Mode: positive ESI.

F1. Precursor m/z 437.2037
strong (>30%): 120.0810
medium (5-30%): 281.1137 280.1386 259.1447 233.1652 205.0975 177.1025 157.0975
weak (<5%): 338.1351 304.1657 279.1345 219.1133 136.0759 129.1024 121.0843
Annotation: Likely formula C20H28N4O7 ([M+H]+, ion C20H29N4O7+). Confidence 0.97. Elutes at 121 s.
Structure candidates for C20H28N4O7 [M+H]+, most likely first: 21% CC(C)C(N)C(=O)NCC(=O)NC(Cc1ccccc1)C(=O)NC(CC(=O)O)C(=O)O (in silico) | 79% something else
Assigned peaks: 120.0810 C8H10N+ | 129.1024 C6H13N2O+ | 157.0975 C7H13N2O2+ | 177.1025 C10H13N2O+ | 205.0975 C11H13N2O2+ | 233.1652 C14H21N2O+ | 259.1447 C15H19N2O2+ | 280.1386 C11H22NO7+ | 281.1137 C13H17N2O5+ | 338.1351 C15H20N3O6+ (loss of C5H9NO)

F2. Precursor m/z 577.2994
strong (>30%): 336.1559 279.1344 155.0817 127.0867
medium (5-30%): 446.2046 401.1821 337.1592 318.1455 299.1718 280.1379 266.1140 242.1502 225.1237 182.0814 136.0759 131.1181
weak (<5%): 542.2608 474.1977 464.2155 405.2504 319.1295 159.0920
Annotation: Likely formula C27H40N6O8 ([M+H]+, ion C27H41N6O8+). Likely class: Polypeptides. Confidence 1.00. Elutes at 122 s.
Structure candidates for C27H40N6O8 [M+H]+, most likely first: 7% CCC(C)C(N)C(=O)NC(CCC(N)=O)C(=O)NCC(=O)N1CCCC1C(=O)NC(Cc1ccc(O)cc1)C(=O)O (in silico) | 3% CC(C)CC(N)C(=O)NC(CCC(N)=O)C(=O)NCC(=O)N1CCCC1C(=O)NC(Cc1ccc(O)cc1)C(=O)O (in silico) | 90% something else
Assigned peaks: 127.0867 C6H11N2O+ | 131.1181 C6H15N2O+ | 136.0759 C8H10NO+ | 155.0817 C7H11N2O2+ | 182.0814 C9H12NO3+ | 225.1237 C11H17N2O3+ | 242.1502 C11H20N3O3+ | 266.1140 C12H16N3O4+ | 279.1344 C14H19N2O4+ | 299.1718 C13H23N4O4+ | 318.1455 C16H20N3O4+ | 319.1295 C16H19N2O5+ | 336.1559 C16H22N3O5+ | 401.1821 C20H25N4O5+ | 446.2046 C21H28N5O6+

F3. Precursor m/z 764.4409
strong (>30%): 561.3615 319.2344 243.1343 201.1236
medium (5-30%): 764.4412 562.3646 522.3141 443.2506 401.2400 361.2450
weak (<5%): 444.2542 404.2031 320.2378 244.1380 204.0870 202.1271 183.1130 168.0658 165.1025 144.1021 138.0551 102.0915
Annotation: Likely formula C33H61N7O13 ([M+H]+, ion C33H62N7O13+). Confidence 0.98. Elutes at 123 s.
Assigned peaks: 201.1236 C9H17N2O3+ | 243.1343 C11H19N2O4+ | 319.2344 C14H31N4O4+ | 361.2450 C16H33N4O5+ | 401.2400 C18H33N4O6+ | 404.2031 C17H30N3O8+ | 522.3141 C22H44N5O9+ | 561.3615 C25H49N6O8+ | 764.4412 C33H62N7O13+ (precursor)

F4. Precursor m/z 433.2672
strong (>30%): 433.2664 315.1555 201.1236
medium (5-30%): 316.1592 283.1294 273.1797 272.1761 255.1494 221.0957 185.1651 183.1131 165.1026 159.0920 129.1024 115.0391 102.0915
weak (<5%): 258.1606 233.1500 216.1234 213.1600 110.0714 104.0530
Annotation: Likely formula C19H36N4O7 ([M+H]+, ion C19H37N4O7+). Likely class: Fatty Acyls. Confidence 0.95. Elutes at 124 s.
Structure candidates for C19H36N4O7 [M+H]+, most likely first: 30% COC(=O)CCC(=O)N(O)CCCCCNC(=O)CCC(=O)N(O)CCCCCN | 70% something else
Assigned peaks: 102.0915 C5H12NO+ | 110.0714 C5H8N3+ | 115.0391 C5H7O3+ | 129.1024 C6H13N2O+ | 159.0920 C10H11N2+ | 165.1026 C9H13N2O+ | 183.1131 C9H15N2O2+ | 185.1651 C10H21N2O+ | 201.1236 C9H17N2O3+ | 213.1600 C11H21N2O2+ | 216.1234 C10H18NO4+ | 221.0957 C16H13O+ | 233.1500 C10H21N2O4+ | 255.1494 C16H19N2O+ | 272.1761 C16H22N3O+ | 315.1555 C14H23N2O6+ | 433.2664 C19H37N4O7+ (precursor)

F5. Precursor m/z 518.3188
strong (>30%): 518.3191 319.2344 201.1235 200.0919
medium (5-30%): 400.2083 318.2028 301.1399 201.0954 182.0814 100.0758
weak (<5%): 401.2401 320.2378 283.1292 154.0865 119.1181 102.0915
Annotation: Likely formula C23H43N5O8 ([M+H]+, ion C23H44N5O8+). Confidence 0.99. Elutes at 124 s.
Structure candidates for C23H43N5O8 [M+H]+, most likely first: 9% NCCCCCN(O)C(=O)CCC(=O)NCCCCCN(O)C(=O)CCC(=O)NCCCCC(=O)O (in silico) | 8% CC(C)C(NC(=O)CCC(=O)N(O)CCCCCNC(=O)CCC(=O)N(O)CCCCCN)C(=O)O (in silico) | 83% something else
Assigned peaks: 100.0758 C5H10NO+ | 154.0865 C8H12NO2+ | 182.0814 C9H12NO3+ | 200.0919 C9H14NO4+ | 201.1235 C9H17N2O3+ | 301.1399 C13H21N2O6+ | 318.2028 C14H28N3O5+ | 319.2344 C14H31N4O4+ | 400.2083 C18H30N3O7+ | 518.3191 C23H44N5O8+ (precursor)

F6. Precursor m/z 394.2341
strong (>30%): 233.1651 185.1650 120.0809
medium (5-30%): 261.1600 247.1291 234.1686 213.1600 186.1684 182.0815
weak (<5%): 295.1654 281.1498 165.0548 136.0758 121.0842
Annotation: Likely formula C20H31N3O5 ([M+H]+, ion C20H32N3O5+). Confidence 0.99. Elutes at 124 s.
Assigned peaks: 120.0809 C8H10N+ | 182.0815 C9H12NO3+ | 185.1650 C10H21N2O+ | 213.1600 C11H21N2O2+ | 233.1651 C14H21N2O+ | 247.1291 C10H19N2O5+ | 261.1600 C15H21N2O2+

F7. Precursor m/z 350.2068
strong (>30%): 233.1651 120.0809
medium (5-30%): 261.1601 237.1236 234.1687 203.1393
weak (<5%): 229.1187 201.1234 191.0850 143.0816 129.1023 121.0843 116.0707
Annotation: Likely formula C18H27N3O4 ([M+H]+, ion C18H28N3O4+). Confidence 0.99. Elutes at 125 s.
Assigned peaks: 120.0809 C8H10N+ | 143.0816 C6H11N2O2+ | 203.1393 C9H19N2O3+ | 233.1651 C14H21N2O+ | 237.1236 C12H17N2O3+ | 261.1601 C15H21N2O2+ (loss of C3H7NO2)

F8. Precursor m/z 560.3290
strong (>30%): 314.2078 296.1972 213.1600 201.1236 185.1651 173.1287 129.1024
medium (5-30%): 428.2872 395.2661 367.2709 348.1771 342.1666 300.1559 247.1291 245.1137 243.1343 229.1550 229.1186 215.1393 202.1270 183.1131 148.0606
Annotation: Likely formula C25H45N5O9 ([M+H]+, ion C25H46N5O9+). Confidence 0.98. Elutes at 127 s.
Assigned peaks: 129.1024 C6H13N2O+ | 148.0606 C5H10NO4+ | 173.1287 C8H17N2O2+ | 183.1131 C9H15N2O2+ | 185.1651 C10H21N2O+ | 201.1236 C9H17N2O3+ | 213.1600 C11H21N2O2+ | 215.1393 C10H19N2O3+ | 229.1186 C10H17N2O4+ | 229.1550 C11H21N2O3+ | 243.1343 C11H19N2O4+ | 245.1137 C10H17N2O5+ | 247.1291 C10H19N2O5+ | 296.1972 C15H26N3O3+ | 300.1559 C13H22N3O5+ | 314.2078 C15H28N3O4+ | 342.1666 C15H24N3O6+ | 348.1771 C14H26N3O7+ | 367.2709 C19H35N4O3+ | 395.2661 C20H35N4O4+ | 428.2872 C20H38N5O5+

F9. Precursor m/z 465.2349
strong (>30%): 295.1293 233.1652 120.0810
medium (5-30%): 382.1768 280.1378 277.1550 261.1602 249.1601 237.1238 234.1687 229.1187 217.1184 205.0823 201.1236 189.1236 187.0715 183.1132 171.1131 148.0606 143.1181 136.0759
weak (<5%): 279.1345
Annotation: Likely formula C22H32N4O7 ([M+H]+, ion C22H33N4O7+). Confidence 0.91. Elutes at 127 s.
Assigned peaks: 120.0810 C8H10N+ | 136.0759 C8H10NO+ | 143.1181 C7H15N2O+ | 148.0606 C5H10NO4+ | 171.1131 C8H15N2O2+ | 183.1132 C9H15N2O2+ | 187.0715 C7H11N2O4+ | 189.1236 C8H17N2O3+ | 201.1236 C9H17N2O3+ | 205.0823 C7H13N2O5+ | 217.1184 C9H17N2O4+ | 229.1187 C10H17N2O4+ | 233.1652 C14H21N2O+ | 237.1238 C12H17N2O3+ | 249.1601 C14H21N2O2+ | 261.1602 C15H21N2O2+ | 277.1550 C15H21N2O3+ | 279.1345 C14H19N2O4+ | 295.1293 C14H19N2O5+ | 382.1768 C21H24N3O4+ (loss of CH9NO3)

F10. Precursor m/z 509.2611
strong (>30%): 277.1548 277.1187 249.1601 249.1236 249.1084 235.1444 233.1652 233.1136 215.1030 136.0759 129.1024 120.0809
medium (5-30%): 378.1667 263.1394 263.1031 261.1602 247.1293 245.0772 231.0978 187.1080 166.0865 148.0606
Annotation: Likely formula C24H36N4O8 ([M+H]+, ion C24H37N4O8+). Confidence 0.99. Elutes at 128 s.
Structure candidates for C24H36N4O8 [M+H]+, most likely first: 8% CCC(C)C(N)C(=O)NC(Cc1ccccc1)C(=O)NC(CCC(=O)O)C(=O)NC(C(=O)O)C(C)O (in silico) | 5% CC(C)CC(N)C(=O)NC(Cc1ccccc1)C(=O)NC(CCC(=O)O)C(=O)NC(C(=O)O)C(C)O (in silico) | 87% something else
Assigned peaks: 120.0809 C8H10N+ | 129.1024 C6H13N2O+ | 136.0759 C8H10NO+ | 148.0606 C5H10NO4+ | 166.0865 C9H12NO2+ | 187.1080 C8H15N2O3+ | 215.1030 C9H15N2O4+ | 231.0978 C9H15N2O5+ | 233.1136 C9H17N2O5+ | 233.1652 C14H21N2O+ | 235.1444 C13H19N2O2+ | 245.0772 C9H13N2O6+ | 247.1293 C10H19N2O5+ | 249.1084 C9H17N2O6+ | 249.1236 C13H17N2O3+ | 249.1601 C14H21N2O2+ | 261.1602 C15H21N2O2+ | 263.1031 C13H15N2O4+ | 263.1394 C14H19N2O3+ | 277.1187 C14H17N2O4+ | 277.1548 C15H21N2O3+ | 378.1667 C18H24N3O6+

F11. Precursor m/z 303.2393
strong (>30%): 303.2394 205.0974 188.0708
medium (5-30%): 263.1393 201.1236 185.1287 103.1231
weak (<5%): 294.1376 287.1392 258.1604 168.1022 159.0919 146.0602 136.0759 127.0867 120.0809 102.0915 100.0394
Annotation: Unknown. Elutes at 128 s.

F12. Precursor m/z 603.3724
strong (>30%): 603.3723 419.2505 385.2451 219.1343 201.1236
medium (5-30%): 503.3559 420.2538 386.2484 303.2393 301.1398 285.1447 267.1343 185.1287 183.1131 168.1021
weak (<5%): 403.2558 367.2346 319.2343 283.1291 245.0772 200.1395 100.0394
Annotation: Likely formula C27H50N6O9 ([M+H]+, ion C27H51N6O9+). Confidence 0.99. Elutes at 132 s.
Structure candidates for C27H50N6O9 [M+H]+, most likely first: 12% NCCCCCNC(=O)CCC(=O)N(O)CCCCCNC(=O)CCC(=O)N(O)CCCCCNC(=O)CCC(=O)O (in silico) | 88% something else
Assigned peaks: 100.0394 C4H6NO2+ | 168.1021 C9H14NO2+ | 183.1131 C9H15N2O2+ | 185.1287 C9H17N2O2+ | 200.1395 C9H18N3O2+ | 201.1236 C9H17N2O3+ | 219.1343 C9H19N2O4+ | 245.0772 C9H13N2O6+ | 267.1343 C13H19N2O4+ | 283.1291 C13H19N2O5+ | 285.1447 C13H21N2O5+ | 301.1398 C13H21N2O6+ | 303.2393 C14H31N4O3+ | 319.2343 C14H31N4O4+ | 367.2346 C18H31N4O4+ | 385.2451 C18H33N4O5+ | 419.2505 C18H35N4O7+ | 503.3559 C23H47N6O6+ | 603.3723 C27H51N6O9+ (precursor)

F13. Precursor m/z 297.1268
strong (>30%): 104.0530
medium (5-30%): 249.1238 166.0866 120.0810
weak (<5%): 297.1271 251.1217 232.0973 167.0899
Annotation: Formula C14H20N2O3S, ion [M+H]+. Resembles H-Met-Phe-OH (CSCCC(N)C(=O)NC(Cc1ccccc1)C(=O)O) but not peak for peak; possibly an isomer. Elutes at 133 s.
Assigned peaks: 104.0530 C4H10NS+ | 120.0810 C8H10N+ | 166.0866 C9H12NO2+ | 232.0973 C13H14NO3+ (loss of CH7NS) | 249.1238 C13H17N2O3+ (loss of CH4S) | 251.1217 C13H19N2OS+ (loss of CH2O2) | 297.1271 C14H21N2O3S+ (precursor)

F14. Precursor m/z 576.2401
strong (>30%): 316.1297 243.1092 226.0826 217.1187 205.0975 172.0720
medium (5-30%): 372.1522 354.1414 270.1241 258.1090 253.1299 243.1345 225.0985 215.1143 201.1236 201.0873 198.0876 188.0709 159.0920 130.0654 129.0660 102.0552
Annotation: Likely formula C25H33N7O9 ([M+H]+, ion C25H34N7O9+). Confidence 0.99. Elutes at 133 s.
Assigned peaks: 102.0552 C4H8NO2+ | 129.0660 C5H9N2O2+ | 130.0654 C9H8N+ | 159.0920 C10H11N2+ | 172.0720 C6H10N3O3+ | 188.0709 C11H10NO2+ | 198.0876 C8H12N3O3+ | 201.0873 C8H13N2O4+ | 201.1236 C9H17N2O3+ | 205.0975 C11H13N2O2+ | 215.1143 C8H15N4O3+ | 217.1187 C9H17N2O4+ | 225.0985 C9H13N4O3+ | 226.0826 C9H12N3O4+ | 243.1092 C9H15N4O4+ | 243.1345 C11H19N2O4+ | 253.1299 C11H17N4O3+ | 258.1090 C10H16N3O5+ | 270.1241 C15H16N3O2+ | 316.1297 C16H18N3O4+ | 354.1414 C14H20N5O6+ | 372.1522 C14H22N5O7+

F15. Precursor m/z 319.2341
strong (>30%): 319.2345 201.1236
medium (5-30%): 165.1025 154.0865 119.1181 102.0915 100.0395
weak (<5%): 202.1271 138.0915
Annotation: Likely formula C14H30N4O4 ([M+H]+, ion C14H31N4O4+). Confidence 0.91. Elutes at 134 s.
Structure candidates for C14H30N4O4 [M+H]+, most likely first: 17% NCCCCCN(O)C(=O)CCC(=O)NCCCCCNO (in silico) | 4% NCCCCCN(O)C(=O)CCC(=O)N(O)CCCCCN (in silico) | 79% something else
Assigned peaks: 100.0395 C4H6NO2+ | 102.0915 C5H12NO+ | 119.1181 C5H15N2O+ | 154.0865 C8H12NO2+ | 165.1025 C9H13N2O+ | 201.1236 C9H17N2O3+ | 319.2345 C14H31N4O4+ (precursor)

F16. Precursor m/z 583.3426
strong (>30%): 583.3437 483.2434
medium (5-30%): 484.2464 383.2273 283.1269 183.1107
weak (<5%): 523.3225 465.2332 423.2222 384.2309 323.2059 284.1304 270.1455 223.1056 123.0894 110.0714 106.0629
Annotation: deferoxamine, CC(=O)N(O)CCCCCNC(=O)CCC(=O)N(O)CCCCCNC(=O)CCC(=O)N(O)CCCCCN or a close isomer (C25H48N6O8, [M+Na]+). Confidence 1.00. Elutes at 135 s.
Structure candidates for C25H48N6O8 [M+Na]+, most likely first: 36% deferoxamine, CC(=O)N(O)CCCCCNC(=O)CCC(=O)N(O)CCCCCNC(=O)CCC(=O)N(O)CCCCCN | 10% CCCC(CNC(=O)CCC(=O)N(O)CCCCCN)N(O)C(=O)CCC(=O)NCCCCCN(O)C(C)=O | 9% CCC(=O)N(C(=O)N(O)CCCCCN)C(CC)CCN(O)C(=O)CCC(=O)NCCCCCN(O)C(C)=O | 8% CC(=O)ONCCCCCNC(=O)CCC(=O)N(O)CCCCCNC(=O)CCC(=O)N(O)CCCCCN | 37% something else
Assigned peaks: 106.0629 C5H9NNa+ | 183.1107 C7H16N2NaO2+ | 223.1056 C9H16N2NaO3+ | 283.1269 C11H20N2NaO5+ | 383.2273 C16H32N4NaO5+ | 423.2222 C18H32N4NaO6+ | 483.2434 C20H36N4NaO8+ | 523.3225 C23H44N6NaO6+ (loss of C2H4O2) | 583.3437 C25H48N6NaO8+ (precursor)

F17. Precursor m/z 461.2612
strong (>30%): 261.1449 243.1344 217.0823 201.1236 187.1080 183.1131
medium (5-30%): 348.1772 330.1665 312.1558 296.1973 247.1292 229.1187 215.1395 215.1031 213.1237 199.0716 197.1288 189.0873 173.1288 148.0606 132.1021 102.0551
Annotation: Likely formula C20H36N4O8 ([M+H]+, ion C20H37N4O8+). Confidence 0.99. Elutes at 136 s.
Assigned peaks: 102.0551 C4H8NO2+ | 132.1021 C6H14NO2+ | 148.0606 C5H10NO4+ | 173.1288 C8H17N2O2+ | 183.1131 C9H15N2O2+ | 187.1080 C8H15N2O3+ | 189.0873 C7H13N2O4+ | 197.1288 C10H17N2O2+ | 199.0716 C8H11N2O4+ | 201.1236 C9H17N2O3+ | 213.1237 C10H17N2O3+ | 215.1031 C9H15N2O4+ | 215.1395 C10H19N2O3+ | 217.0823 C8H13N2O5+ | 229.1187 C10H17N2O4+ | 243.1344 C11H19N2O4+ | 247.1292 C10H19N2O5+ | 261.1449 C11H21N2O5+ | 296.1973 C15H26N3O3+ | 312.1558 C14H22N3O5+ | 330.1665 C14H24N3O6+ | 348.1772 C14H26N3O7+

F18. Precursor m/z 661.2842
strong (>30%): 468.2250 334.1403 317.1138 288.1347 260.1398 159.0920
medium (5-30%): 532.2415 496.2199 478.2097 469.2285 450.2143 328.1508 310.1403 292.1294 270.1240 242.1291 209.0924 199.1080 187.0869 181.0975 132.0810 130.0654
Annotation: Likely formula C30H40N6O11 ([M+H]+, ion C30H41N6O11+). Confidence 0.99. Elutes at 137 s.
Assigned peaks: 130.0654 C9H8N+ | 132.0810 C9H10N+ | 159.0920 C10H11N2+ | 181.0975 C9H13N2O2+ | 187.0869 C11H11N2O+ | 199.1080 C9H15N2O3+ | 209.0924 C10H13N2O3+ | 242.1291 C14H16N3O+ | 260.1398 C14H18N3O2+ | 270.1240 C15H16N3O2+ | 288.1347 C15H18N3O3+ | 292.1294 C14H18N3O4+ | 310.1403 C14H20N3O5+ | 317.1138 C16H17N2O5+ | 328.1508 C14H22N3O6+ | 334.1403 C16H20N3O5+ | 468.2250 C24H30N5O5+ | 478.2097 C25H28N5O5+ | 532.2415 C25H34N5O8+

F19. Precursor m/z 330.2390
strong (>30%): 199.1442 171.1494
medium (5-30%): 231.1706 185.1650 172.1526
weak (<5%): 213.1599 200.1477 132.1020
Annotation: Likely formula C16H31N3O4 ([M+H]+, ion C16H32N3O4+). Confidence 0.99. Elutes at 137 s.
Structure candidates for C16H31N3O4 [M+H]+, most likely first: 25% Val-Val-Ile, CCC(C)C(NC(=O)C(NC(=O)C(N)C(C)C)C(C)C)C(=O)O | 16% Val-Val-Leu, CC(C)CC(NC(=O)C(NC(=O)C(N)C(C)C)C(C)C)C(=O)O | 59% something else
Assigned peaks: 171.1494 C9H19N2O+ | 185.1650 C10H21N2O+ | 199.1442 C10H19N2O2+ | 231.1706 C11H23N2O3+ (loss of C5H9NO)

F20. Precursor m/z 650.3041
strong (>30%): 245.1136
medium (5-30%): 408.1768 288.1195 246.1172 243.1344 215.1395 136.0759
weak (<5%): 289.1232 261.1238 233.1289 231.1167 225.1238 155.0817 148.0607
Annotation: Likely formula C30H43N5O11 ([M+H]+, ion C30H44N5O11+). Confidence 0.99. Elutes at 138 s.
Structure candidates for C30H43N5O11 [M+H]+, most likely first: 9% CCC(C)C(NC(=O)C(N)CCC(=O)O)C(=O)NC(Cc1ccc(O)cc1)C(=O)N1CCCC1C(=O)NC(CCC(=O)O)C(=O)O (in silico) | 4% CC(C)CC(NC(=O)C(N)CCC(=O)O)C(=O)NC(Cc1ccc(O)cc1)C(=O)N1CCCC1C(=O)NC(CCC(=O)O)C(=O)O (in silico) | 87% something else
Assigned peaks: 136.0759 C8H10NO+ | 155.0817 C7H11N2O2+ | 215.1395 C10H19N2O3+ | 243.1344 C11H19N2O4+ | 245.1136 C10H17N2O5+ | 288.1195 C11H18N3O6+ | 408.1768 C19H26N3O7+

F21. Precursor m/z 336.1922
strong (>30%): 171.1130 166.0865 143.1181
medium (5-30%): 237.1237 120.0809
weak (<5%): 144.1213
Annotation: Likely formula C17H25N3O4 ([M+H]+, ion C17H26N3O4+). Confidence 0.98. Elutes at 138 s.
Structure candidates for C17H25N3O4 [M+H]+, most likely first: 10% Gly-Leu-Phe, CC(C)CC(NC(=O)CN)C(=O)NC(Cc1ccccc1)C(=O)O | 5% Leu-Gly-Phe, CC(C)CC(N)C(=O)NCC(=O)NC(Cc1ccccc1)C(=O)O | 4% Val-Ala-Phe, CC(NC(=O)C(N)C(C)C)C(=O)NC(Cc1ccccc1)C(=O)O | 81% something else
Assigned peaks: 120.0809 C8H10N+ | 143.1181 C7H15N2O+ | 166.0865 C9H12NO2+ | 171.1130 C8H15N2O2+ | 237.1237 C12H17N2O3+ (loss of C5H9NO)

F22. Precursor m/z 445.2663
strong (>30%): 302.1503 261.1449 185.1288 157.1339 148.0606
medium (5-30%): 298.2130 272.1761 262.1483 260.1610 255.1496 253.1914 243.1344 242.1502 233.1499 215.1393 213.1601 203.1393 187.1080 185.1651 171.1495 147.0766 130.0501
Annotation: Likely formula C20H36N4O7 ([M+H]+, ion C20H37N4O7+). Confidence 0.98. Elutes at 138 s.
Assigned peaks: 130.0501 C5H8NO3+ | 147.0766 C5H11N2O3+ | 148.0606 C5H10NO4+ | 157.1339 C8H17N2O+ | 171.1495 C9H19N2O+ | 185.1288 C9H17N2O2+ | 185.1651 C10H21N2O+ | 187.1080 C8H15N2O3+ | 203.1393 C9H19N2O3+ | 213.1601 C11H21N2O2+ | 215.1393 C10H19N2O3+ | 233.1499 C10H21N2O4+ | 242.1502 C11H20N3O3+ | 243.1344 C11H19N2O4+ | 253.1914 C14H25N2O2+ | 260.1610 C11H22N3O4+ | 261.1449 C11H21N2O5+ | 298.2130 C15H28N3O3+

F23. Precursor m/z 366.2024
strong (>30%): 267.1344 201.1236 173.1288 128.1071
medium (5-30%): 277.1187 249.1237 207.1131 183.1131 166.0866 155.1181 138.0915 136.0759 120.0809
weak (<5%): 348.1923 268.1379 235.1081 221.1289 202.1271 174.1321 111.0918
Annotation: Likely formula C18H27N3O5 ([M+H]+, ion C18H28N3O5+). Confidence 1.00. Elutes at 139 s.
Structure candidates for C18H27N3O5 [M+H]+, most likely first: 44% Val-Thr-Phe, CC(C)C(N)C(=O)NC(C(=O)NC(Cc1ccccc1)C(=O)O)C(C)O | 56% something else
Assigned peaks: 120.0809 C8H10N+ | 128.1071 C7H14NO+ | 136.0759 C8H10NO+ | 138.0915 C8H12NO+ | 155.1181 C8H15N2O+ | 166.0866 C9H12NO2+ | 173.1288 C8H17N2O2+ | 183.1131 C9H15N2O2+ | 201.1236 C9H17N2O3+ | 207.1131 C11H15N2O2+ | 249.1237 C13H17N2O3+ | 267.1344 C13H19N2O4+ (loss of C5H9NO) | 277.1187 C14H17N2O4+ (loss of C4H11NO) | 348.1923 C18H26N3O4+ (loss of H2O)

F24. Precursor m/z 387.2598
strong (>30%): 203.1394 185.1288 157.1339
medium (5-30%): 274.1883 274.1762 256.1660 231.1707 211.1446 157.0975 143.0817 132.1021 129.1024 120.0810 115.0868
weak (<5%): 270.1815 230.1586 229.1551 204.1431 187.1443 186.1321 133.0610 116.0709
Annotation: Likely formula C18H34N4O5 ([M+H]+, ion C18H35N4O5+). Confidence 0.97. Elutes at 142 s.
Assigned peaks: 115.0868 C5H11N2O+ | 120.0810 C8H10N+ | 129.1024 C6H13N2O+ | 132.1021 C6H14NO2+ | 133.0610 C4H9N2O3+ | 143.0817 C6H11N2O2+ | 157.0975 C7H13N2O2+ | 157.1339 C8H17N2O+ | 185.1288 C9H17N2O2+ | 187.1443 C9H19N2O2+ | 203.1394 C9H19N2O3+ | 211.1446 C11H19N2O2+ | 231.1707 C11H23N2O3+ | 256.1660 C12H22N3O3+ | 274.1762 C12H24N3O4+

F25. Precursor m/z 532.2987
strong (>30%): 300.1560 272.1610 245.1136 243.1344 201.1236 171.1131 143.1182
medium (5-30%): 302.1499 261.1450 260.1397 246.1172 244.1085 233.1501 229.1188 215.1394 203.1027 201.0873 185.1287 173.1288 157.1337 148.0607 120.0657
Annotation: Likely formula C23H41N5O9 ([M+H]+, ion C23H42N5O9+). Confidence 0.95. Elutes at 143 s.
Assigned peaks: 120.0657 C4H10NO3+ | 143.1182 C7H15N2O+ | 148.0607 C5H10NO4+ | 157.1337 C8H17N2O+ | 171.1131 C8H15N2O2+ | 173.1288 C8H17N2O2+ | 185.1287 C9H17N2O2+ | 201.0873 C8H13N2O4+ | 201.1236 C9H17N2O3+ | 203.1027 C8H15N2O4+ | 215.1394 C10H19N2O3+ | 229.1188 C10H17N2O4+ | 233.1501 C10H21N2O4+ | 243.1344 C11H19N2O4+ | 244.1085 C13H14N3O2+ | 245.1136 C10H17N2O5+ | 260.1397 C14H18N3O2+ | 261.1450 C11H21N2O5+ | 272.1610 C12H22N3O4+ | 300.1560 C13H22N3O5+

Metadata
Organism: Streptomyces sp.
MS platform: Q Exactive
Run details: time: 14 days; extract: methanol; method: C18 reversed phase, positive mode DDA, Q Exactive; material: culture extract; medium: ISP-2 agar
Dataset: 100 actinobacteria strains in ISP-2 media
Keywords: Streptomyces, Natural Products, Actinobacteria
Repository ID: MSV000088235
